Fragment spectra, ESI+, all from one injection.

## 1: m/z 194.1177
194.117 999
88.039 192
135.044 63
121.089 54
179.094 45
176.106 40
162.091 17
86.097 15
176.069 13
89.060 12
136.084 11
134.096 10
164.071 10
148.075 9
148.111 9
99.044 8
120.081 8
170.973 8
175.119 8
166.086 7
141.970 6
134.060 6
Ion formula C11H16NO2+; adduct and structure open. Possibly formed in the source. (p = 0.99). tR 83 s.
Peak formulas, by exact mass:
194.117 C11H16NO2+ precursor
179.094 C10H13NO2+•
176.106 C11H14NO+ (H2O lost)
164.071 C9H10NO2+ (C2H6 lost)
162.091 C10H12NO+ (CH4O lost)
148.111 C10H14N+ (CH2O2 lost)
148.075 C9H10NO+ (C2H6O lost)
135.044 C8H7O2+ (C3H9N lost)
134.096 C9H12N+ (C2H4O2 lost)
120.081 C8H10N+ (C3H6O2 lost)
99.044 C5H7O2+ (C6H9N lost)
88.039 C3H6NO2+
86.097 C5H12N+

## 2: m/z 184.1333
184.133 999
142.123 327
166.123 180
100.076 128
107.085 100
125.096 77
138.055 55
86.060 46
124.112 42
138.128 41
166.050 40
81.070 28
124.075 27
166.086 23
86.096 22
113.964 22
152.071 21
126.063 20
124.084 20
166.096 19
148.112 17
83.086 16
Ion formula C10H18NO2+; adduct and structure open. (p = 0.99). tR 80 s.
Peak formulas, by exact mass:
184.133 C10H18NO2+ precursor
166.123 C10H16NO+ (H2O lost)
148.112 C10H14N+ (2 H2O lost)
142.123 C8H16NO+ (C2H2O lost)
138.128 C9H16N+ (CH2O2 lost)
125.096 C8H13O+ (C2H5NO lost)
124.112 C8H14N+ (C2H4O2 lost)
124.075 C7H10NO+ (C3H8O lost)
107.085 C8H11+ (C2H7NO2 lost)
100.076 C5H10NO+ (C5H8O lost)
86.096 C5H12N+ (C5H6O2 lost)
86.060 C4H8NO+ (C6H10O lost)
83.086 C6H11+
81.070 C6H9+

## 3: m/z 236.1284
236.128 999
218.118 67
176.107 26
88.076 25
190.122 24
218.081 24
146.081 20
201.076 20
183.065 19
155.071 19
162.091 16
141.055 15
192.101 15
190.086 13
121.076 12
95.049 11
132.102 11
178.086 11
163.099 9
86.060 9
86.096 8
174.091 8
Ion formula C13H18NO3+; adduct and structure open. (p = 0.97). tR 82 s.
Peak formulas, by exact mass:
236.128 C13H18NO3+ precursor
218.118 C13H16NO2+ (H2O lost)
192.101 C11H14NO2+ (C2H4O lost)
190.122 C12H16NO+ (CH2O2 lost)
190.086 C11H12NO2+ (C2H6O lost)
178.086 C10H12NO2+ (C3H6O lost)
176.107 C11H14NO+ (C2H4O2 lost)
174.091 C11H12NO+ (C2H6O2 lost)
163.099 C10H13NO+•
162.091 C10H12NO+ (C3H6O2 lost)
155.071 C8H11O3+ (C5H7N lost)
146.081 C6H12NO3+ (C7H6 lost)
141.055 C7H9O3+ (C6H9N lost)
132.102 C6H14NO2+
95.049 C6H7O+
88.076 C4H10NO+
86.096 C5H12N+
86.060 C4H8NO+

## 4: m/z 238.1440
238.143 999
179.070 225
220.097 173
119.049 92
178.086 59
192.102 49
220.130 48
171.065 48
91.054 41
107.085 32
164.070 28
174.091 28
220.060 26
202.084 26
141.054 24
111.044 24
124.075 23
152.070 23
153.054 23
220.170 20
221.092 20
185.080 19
Ion formula C13H20NO3+; adduct and structure open. (p = 1.00). tR 82 s.
Peak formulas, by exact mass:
238.143 C13H20NO3+ precursor
192.102 C11H14NO2+ (C2H6O lost)
179.070 C10H11O3+ (C3H9N lost)
178.086 C10H12NO2+ (C3H8O lost)
174.091 C11H12NO+ (C2H8O2 lost)
164.070 C9H10NO2+ (C4H10O lost)
153.054 C8H9O3+ (C5H11N lost)
152.070 C8H10NO2+ (C5H10O lost)
141.054 C7H9O3+ (C6H11N lost)
124.075 C7H10NO+
119.049 C8H7O+
111.044 C6H7O2+
107.085 C8H11+
91.054 C7H7+

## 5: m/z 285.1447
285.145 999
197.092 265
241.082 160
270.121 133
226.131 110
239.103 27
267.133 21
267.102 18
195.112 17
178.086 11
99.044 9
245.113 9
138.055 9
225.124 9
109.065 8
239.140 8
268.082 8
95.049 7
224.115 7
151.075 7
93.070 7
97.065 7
Level 2: Palythene | C13H20N2O5 | [M+H]+ | CC=CNC1=C(OC)C(=NCC(=O)O)CC(O)(CO)C1 The spectrum does not separate it from CCC=NC1=C(OC)C(=NCC(=O)O)CC(O)(CO)C1. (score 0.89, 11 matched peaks). tR 81 s.
Peak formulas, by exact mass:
285.145 C13H21N2O5+ precursor
270.121 C12H18N2O5+•
241.082 C10H13N2O5+ (C3H8 lost)
239.103 C11H15N2O4+ (C2H6O lost)
226.131 C11H18N2O3+•
197.092 C9H13N2O3+ (C4H8O2 lost)
195.112 C10H15N2O2+ (C3H6O3 lost)
178.086 C10H12NO2+
138.055 C7H8NO2+

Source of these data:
Source given for the study: environmental samples
MS platform: Q Exactive
Preparation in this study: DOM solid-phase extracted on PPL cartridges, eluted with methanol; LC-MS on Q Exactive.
Setting: water depth 2 m
Extract: PPL solid-phase extraction, methanol
Material: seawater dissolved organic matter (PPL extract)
Title: DOM - Patagonia Fjord
Keywords: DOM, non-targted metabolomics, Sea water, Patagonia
